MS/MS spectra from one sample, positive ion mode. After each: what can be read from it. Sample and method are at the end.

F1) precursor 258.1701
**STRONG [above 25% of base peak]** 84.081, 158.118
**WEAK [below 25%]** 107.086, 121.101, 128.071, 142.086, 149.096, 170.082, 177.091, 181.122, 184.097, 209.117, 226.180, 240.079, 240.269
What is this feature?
Fragments: 158.118 C8H16NO2+, 84.081 C5H10N+. Ion C13H24NO4+, likely [M+H]+ of C13H23NO4; structure open. RT = 313 s

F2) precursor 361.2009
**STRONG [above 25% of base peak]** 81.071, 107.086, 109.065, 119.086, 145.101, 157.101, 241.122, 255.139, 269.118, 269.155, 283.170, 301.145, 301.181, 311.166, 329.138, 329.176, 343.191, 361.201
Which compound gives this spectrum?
Main product ions: 343.191 C21H27O4+, 329.176 C20H25O4+, 283.170 C19H23O2+, 119.086 C9H11+. The ion is C21H29O5+. RT = 311 s

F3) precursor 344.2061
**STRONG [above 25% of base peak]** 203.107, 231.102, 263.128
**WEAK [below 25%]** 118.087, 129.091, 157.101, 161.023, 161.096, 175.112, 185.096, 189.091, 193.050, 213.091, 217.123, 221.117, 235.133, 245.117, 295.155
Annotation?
Fragments: 263.128 C15H19O4+, 231.102 C14H15O3+, 175.112 C12H15O+. Ion C17H30NO6+, likely [M+NH4]+ of C17H26O6; structure open. RT = 315 s

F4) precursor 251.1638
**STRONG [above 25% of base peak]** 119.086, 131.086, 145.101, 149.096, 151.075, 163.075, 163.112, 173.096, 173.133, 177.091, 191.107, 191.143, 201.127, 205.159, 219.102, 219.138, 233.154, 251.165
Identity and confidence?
Peaks explained: 233.154 C15H21O2+, 191.107 C12H15O2+, 151.075 C9H11O2+. Level 3: related to the [M+H]+ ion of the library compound, CC(C(=O)O)=C1CCC2(C)CCC(=O)C(C)C2C1=O, with +H2 -O (-13.9793 Da). (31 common, 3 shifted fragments) So [M+H]+ of C15H22O3. The scaffold is a hypothesis. RT = 298 s

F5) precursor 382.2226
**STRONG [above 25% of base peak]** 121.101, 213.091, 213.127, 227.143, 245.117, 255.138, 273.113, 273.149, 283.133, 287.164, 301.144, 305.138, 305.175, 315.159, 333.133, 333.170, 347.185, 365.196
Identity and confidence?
Peaks explained: 347.185 C20H27O5+, 333.170 C19H25O5+, 315.159 C19H23O4+, 255.138 C17H19O2+. Ion C20H32NO6+, likely [M+NH4]+ of C20H28O6; structure open. RT = 310 s

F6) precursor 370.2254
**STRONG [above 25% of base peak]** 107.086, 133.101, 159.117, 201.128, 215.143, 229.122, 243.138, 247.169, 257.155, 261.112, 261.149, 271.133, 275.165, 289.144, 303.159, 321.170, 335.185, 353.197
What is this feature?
Fragment formulas: 321.170 C18H25O5+, 303.159 C18H23O4+, 289.144 C17H21O4+, 275.165 C17H23O3+, 261.149 C16H21O3+, 243.138 C16H19O2+. Ion C19H32NO6+, likely [M+NH4]+ of C19H28O6; structure open. RT = 314 s

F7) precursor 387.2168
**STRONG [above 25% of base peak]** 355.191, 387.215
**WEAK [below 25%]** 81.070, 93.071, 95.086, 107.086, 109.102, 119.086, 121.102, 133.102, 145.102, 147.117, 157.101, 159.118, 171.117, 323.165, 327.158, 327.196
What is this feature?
Peaks explained: 355.191 C22H27O4+, 323.165 C21H23O3+, 81.070 C6H9+. The ion is C23H31O5+. RT = 329 s

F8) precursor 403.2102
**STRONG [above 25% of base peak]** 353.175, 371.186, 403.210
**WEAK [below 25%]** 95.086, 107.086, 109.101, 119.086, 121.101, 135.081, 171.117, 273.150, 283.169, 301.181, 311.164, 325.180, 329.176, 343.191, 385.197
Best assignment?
The ion is C23H31O6+. RT = 307 s

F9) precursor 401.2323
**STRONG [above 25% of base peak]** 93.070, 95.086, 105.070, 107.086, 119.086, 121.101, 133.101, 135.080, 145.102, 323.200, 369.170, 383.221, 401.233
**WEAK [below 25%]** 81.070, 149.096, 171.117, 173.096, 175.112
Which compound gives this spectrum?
Fragment formulas: 133.101 C10H13+, 107.086 C8H11+, 105.070 C8H9+. The ion is C24H33O5+. RT = 326 s

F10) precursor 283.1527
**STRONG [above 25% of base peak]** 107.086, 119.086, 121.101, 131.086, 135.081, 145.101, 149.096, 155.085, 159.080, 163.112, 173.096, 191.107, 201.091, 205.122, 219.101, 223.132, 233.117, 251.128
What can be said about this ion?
The ion is C15H23O5+. RT = 296 s

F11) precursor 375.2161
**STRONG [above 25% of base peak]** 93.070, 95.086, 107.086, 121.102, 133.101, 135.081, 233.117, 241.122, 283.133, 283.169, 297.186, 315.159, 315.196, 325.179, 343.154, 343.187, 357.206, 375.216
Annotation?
Fragment formulas: 357.206 C22H29O4+, 315.196 C20H27O3+, 315.159 C19H23O4+, 297.186 C20H25O2+, 133.101 C10H13+, 107.086 C8H11+. The ion is C22H31O5+. RT = 321 s.
Chance of each structure: 0.08 Blinin, CC(=O)OCC12CCC(C)C(C)(CCC3=CC(=O)OC3)C1CC(O)C=C2CO as [M+H-H2O]+; 0.04 COC1=CC(C)C2CC3OC(=O)CC4C(C)=C(OC)CC(C2(C)C1=O)C34C as [M+H]+; 0.88 not listed

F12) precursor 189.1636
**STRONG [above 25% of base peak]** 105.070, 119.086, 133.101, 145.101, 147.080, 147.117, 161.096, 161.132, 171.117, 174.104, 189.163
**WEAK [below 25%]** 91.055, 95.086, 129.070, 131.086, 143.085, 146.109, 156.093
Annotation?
Fragment formulas: 147.117 C11H15+, 133.101 C10H13+, 119.086 C9H11+, 105.070 C8H9+. The ion is C14H21+. RT = 312 s

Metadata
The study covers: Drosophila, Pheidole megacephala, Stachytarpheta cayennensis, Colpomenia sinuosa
MS platform: Q Exactive
Method: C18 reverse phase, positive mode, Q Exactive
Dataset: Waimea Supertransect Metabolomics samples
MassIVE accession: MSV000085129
